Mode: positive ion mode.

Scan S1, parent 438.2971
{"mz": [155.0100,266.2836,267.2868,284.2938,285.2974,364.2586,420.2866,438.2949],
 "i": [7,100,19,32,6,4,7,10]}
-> Lipid LPE O-16:1 (C21H44NO6P, [M+H]+), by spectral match. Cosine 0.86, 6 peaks. It comes off at 8.8 min.

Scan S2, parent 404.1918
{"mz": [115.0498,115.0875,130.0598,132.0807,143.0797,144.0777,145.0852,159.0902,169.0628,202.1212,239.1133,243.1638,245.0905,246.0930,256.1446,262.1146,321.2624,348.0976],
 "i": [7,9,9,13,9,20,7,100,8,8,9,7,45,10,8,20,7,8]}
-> C19H26N5O5+; most likely C19H25N5O5 as [M+H]+. No structure assigned. Likely class: Polypeptides. Confidence 0.91. It comes off at 2.1 min.
Candidates for C19H25N5O5 [M+H]+, with the chance of each: 0.22 CC(N)C(=O)NC(C)C(=O)NC(Cc1c[nH]c2ccccc12)C(=O)NCC(=O)O (in silico); 0.78 other

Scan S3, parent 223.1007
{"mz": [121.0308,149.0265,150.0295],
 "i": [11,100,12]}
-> No annotation. It comes off at 6.8 min.

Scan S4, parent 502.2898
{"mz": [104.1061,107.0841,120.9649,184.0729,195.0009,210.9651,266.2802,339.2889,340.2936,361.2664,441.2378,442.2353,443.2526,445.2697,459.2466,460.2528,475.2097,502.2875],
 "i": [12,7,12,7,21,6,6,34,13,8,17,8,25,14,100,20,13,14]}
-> Ion formula C23H46NNaO7P+; adduct and structure open. Likely class: Glycerophospholipids. Confidence 0.99. It comes off at 8.9 min.

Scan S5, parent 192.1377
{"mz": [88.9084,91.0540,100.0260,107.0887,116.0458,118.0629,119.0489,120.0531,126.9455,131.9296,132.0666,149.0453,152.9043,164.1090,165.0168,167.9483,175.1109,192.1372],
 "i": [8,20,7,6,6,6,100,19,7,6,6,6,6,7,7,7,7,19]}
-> Ion formula C12H18NO+; adduct and structure open. Likely class: Benzene and substituted derivatives. Confidence 1.00. It comes off at 6.0 min.

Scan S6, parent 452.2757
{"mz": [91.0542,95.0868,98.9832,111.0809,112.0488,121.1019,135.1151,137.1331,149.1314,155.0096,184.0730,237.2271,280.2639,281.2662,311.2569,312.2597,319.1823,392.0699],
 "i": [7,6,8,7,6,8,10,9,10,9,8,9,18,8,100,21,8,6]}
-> Ion formula C21H43NO7P+; adduct and structure open. Confidence 0.97. It comes off at 8.1 min.

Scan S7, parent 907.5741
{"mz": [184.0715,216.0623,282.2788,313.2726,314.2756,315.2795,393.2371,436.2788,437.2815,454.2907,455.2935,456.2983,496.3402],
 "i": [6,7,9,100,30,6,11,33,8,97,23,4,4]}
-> Ion formula C42H89N2O14P2+; adduct and structure open. Likely class: Glycerophospholipids. Confidence 1.00. It comes off at 8.6 min.

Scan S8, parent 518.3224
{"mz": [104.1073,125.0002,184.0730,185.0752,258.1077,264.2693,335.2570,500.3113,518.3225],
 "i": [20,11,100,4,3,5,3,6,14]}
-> Level 3: LPC 18:3 | C26H48NO7P | [M+H]+. It comes off at 8.1 min.

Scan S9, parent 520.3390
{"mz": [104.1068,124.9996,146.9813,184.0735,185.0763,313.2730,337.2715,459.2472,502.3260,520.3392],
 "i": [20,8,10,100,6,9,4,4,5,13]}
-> C26H51NO7P+; most likely C26H50NO7P as [M+H]+. No structure assigned. Likely class: Glycerophospholipids. Confidence 0.99. It comes off at 8.6 min.

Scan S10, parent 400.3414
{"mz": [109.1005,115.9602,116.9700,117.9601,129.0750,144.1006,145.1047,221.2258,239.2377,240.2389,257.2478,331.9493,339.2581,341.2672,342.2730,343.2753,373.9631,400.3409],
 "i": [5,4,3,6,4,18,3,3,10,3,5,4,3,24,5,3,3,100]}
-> Ion formula C23H46NO4+; adduct and structure open. Likely class: Fatty Acyls. Confidence 1.00. It comes off at 9.1 min.

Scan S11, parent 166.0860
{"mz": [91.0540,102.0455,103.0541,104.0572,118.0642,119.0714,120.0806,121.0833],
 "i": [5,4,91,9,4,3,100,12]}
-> [M+H]+ of C9H11NO2: Phenylalanine, NC(Cc1ccccc1)C(=O)O. Likely class: Carboxylic acids and derivatives. Confidence 0.93. It comes off at 0.6 min.
Candidates for C9H11NO2 [M+H]+, with the chance of each: 0.93 Phenylalanine, NC(Cc1ccccc1)C(=O)O; 0.07 other

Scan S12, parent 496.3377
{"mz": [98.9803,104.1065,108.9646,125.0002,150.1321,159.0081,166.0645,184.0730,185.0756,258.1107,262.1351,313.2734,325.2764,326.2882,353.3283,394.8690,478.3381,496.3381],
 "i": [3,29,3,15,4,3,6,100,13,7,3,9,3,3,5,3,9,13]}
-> lysophosphatidylcholine; LPC 16:0; C24H50NO7P; [M+H]+. It comes off at 9.1 min.

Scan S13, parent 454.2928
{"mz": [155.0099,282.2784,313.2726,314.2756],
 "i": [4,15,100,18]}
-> Level 3: LPE 16:0 | C21H44NO7P | [M+H]+. The spectrum gives chain length, not branching or attachment site. It comes off at 8.6 min.

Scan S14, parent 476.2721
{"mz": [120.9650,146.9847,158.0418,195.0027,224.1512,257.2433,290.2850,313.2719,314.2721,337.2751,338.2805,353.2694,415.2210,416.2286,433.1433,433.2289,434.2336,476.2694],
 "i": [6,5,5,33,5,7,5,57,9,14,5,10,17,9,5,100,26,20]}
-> Level 3: C21H44NO7P | [M+Na]+ | LPE 16:0 or isomer. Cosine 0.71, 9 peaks. It comes off at 8.7 min.

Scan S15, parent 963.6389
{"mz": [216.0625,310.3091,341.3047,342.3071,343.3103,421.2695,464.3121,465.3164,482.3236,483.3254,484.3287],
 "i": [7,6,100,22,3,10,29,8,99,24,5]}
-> Ion formula C46H97N2O14P2+; adduct and structure open. Likely class: Glycerophospholipids. Confidence 0.95. It comes off at 9.4 min.

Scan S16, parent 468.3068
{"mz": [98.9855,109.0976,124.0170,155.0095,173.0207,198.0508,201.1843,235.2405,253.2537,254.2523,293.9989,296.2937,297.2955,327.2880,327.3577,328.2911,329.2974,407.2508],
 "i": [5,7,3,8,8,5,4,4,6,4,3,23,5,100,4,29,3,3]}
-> Level 3: LPE 17:0 | C22H46NO7P | [M+H]+. It comes off at 9.0 min.

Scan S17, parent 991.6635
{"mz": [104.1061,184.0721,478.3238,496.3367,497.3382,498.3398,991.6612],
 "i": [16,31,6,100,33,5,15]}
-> Ion formula C48H101N2O14P2+; adduct and structure open. Likely class: Glycerophospholipids. Confidence 0.98. It comes off at 8.7 min.

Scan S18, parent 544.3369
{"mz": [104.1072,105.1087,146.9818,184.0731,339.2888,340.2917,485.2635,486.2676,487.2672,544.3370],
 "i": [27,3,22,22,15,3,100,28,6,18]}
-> C26H52NNaO7P+; most likely C26H52NO7P as [M+Na]+. No structure assigned. Confidence 0.99. It comes off at 8.9 min.

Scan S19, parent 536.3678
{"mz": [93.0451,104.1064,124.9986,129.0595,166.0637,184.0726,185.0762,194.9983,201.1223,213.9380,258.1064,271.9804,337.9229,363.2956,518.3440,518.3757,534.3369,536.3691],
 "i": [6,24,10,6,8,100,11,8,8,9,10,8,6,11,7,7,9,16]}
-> Fragments are those of a lysophosphatidylcholine. Mass fits LPC 19:1, C27H54NO7P, as [M+H]+. It comes off at 9.3 min.

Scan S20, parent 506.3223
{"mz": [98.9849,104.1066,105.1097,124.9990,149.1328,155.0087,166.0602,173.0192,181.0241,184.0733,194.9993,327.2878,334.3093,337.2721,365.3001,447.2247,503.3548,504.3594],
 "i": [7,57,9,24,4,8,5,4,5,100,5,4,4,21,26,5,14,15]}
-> Ion formula C25H49NO7P+; adduct and structure open. Likely class: Glycerophospholipids. Confidence 0.99. It comes off at 9.1 min.

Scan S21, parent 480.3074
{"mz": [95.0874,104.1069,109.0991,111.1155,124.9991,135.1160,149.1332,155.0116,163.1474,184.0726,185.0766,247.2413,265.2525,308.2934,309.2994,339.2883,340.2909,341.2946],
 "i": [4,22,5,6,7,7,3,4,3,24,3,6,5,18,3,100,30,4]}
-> Ion formula C23H47NO7P+; adduct and structure open. Likely class: Glycerophospholipids. Confidence 1.00. It comes off at 8.8 min.

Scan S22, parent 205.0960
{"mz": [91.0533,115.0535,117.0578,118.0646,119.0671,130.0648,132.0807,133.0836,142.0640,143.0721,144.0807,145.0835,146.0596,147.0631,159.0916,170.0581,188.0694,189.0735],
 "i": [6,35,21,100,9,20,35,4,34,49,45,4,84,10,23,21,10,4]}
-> Tryptophan, C11H12N2O2, [M+H]+, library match (level 2). SMILES c1ccc2[nH]cc(CC(N)C(=O)O)c2c1. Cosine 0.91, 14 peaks. It comes off at 0.7 min.

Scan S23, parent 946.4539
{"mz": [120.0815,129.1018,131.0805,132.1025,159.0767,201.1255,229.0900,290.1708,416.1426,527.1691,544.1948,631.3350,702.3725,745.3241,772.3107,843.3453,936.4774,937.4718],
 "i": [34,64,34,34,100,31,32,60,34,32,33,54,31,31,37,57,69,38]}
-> Unknown. It comes off at 5.4 min.

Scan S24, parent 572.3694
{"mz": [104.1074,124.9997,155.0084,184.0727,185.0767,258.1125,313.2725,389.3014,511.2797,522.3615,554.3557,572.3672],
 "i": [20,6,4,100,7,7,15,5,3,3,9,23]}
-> Lipid: LPC 22:4 (C30H54NO7P, [M+H]+). Double-bond position and branching are not determined. It comes off at 9.1 min.

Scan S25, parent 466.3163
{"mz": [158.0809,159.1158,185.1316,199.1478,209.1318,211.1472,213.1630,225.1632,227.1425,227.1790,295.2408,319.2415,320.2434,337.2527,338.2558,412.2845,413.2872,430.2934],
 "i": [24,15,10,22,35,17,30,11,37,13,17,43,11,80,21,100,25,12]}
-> Neutral formula C26H43NO6 ([M+H]+); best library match glycocholic acid, SMILES CC(CCC(=O)NCC(=O)O)C1CCC2C3C(O)CC4CC(O)CCC4(C)C3CC(O)C12C. Could also be glycohyocholic acid (CC(CCC(=O)NCC(=O)O)C1CCC2C3C(O)C(O)C4CC(O)CCC4(C)C3CCC12C). It comes off at 6.2 min.

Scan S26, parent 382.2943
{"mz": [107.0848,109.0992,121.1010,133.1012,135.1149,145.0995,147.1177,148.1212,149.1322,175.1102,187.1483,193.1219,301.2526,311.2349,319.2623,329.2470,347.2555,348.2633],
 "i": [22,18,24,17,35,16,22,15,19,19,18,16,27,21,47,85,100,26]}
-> Ion formula C22H40NO4+; adduct and structure open. Confidence 0.96. It comes off at 8.1 min.

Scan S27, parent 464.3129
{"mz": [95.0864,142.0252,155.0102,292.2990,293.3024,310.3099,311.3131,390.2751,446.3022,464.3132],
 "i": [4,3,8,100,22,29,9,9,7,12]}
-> [M+H]+ of LPE O-18:2, C23H46NO6P; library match, given at the level the spectrum supports. Belongs to ether lysophosphatidylethanolamine. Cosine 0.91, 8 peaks. It comes off at 9.1 min.

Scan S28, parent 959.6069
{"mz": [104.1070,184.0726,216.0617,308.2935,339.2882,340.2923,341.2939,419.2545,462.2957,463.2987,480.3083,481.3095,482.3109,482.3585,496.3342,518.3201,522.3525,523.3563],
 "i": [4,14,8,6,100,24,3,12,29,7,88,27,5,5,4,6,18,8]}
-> Ion formula C46H93N2O14P2+; adduct and structure open. Confidence 0.97. It comes off at 8.9 min.

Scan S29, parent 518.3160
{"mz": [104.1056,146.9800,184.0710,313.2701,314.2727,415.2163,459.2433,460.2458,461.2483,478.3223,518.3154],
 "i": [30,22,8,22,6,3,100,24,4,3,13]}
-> Lipid LPC 16:0 (C24H50NO7P, [M+Na]+); chains and positions are not fixed. Confidence 0.96. It comes off at 8.7 min.

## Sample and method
Organism: Homo sapiens
MS platform: maXis
Material: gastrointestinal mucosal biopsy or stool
Method: aqueous extract, maXis
Title: Human dataset
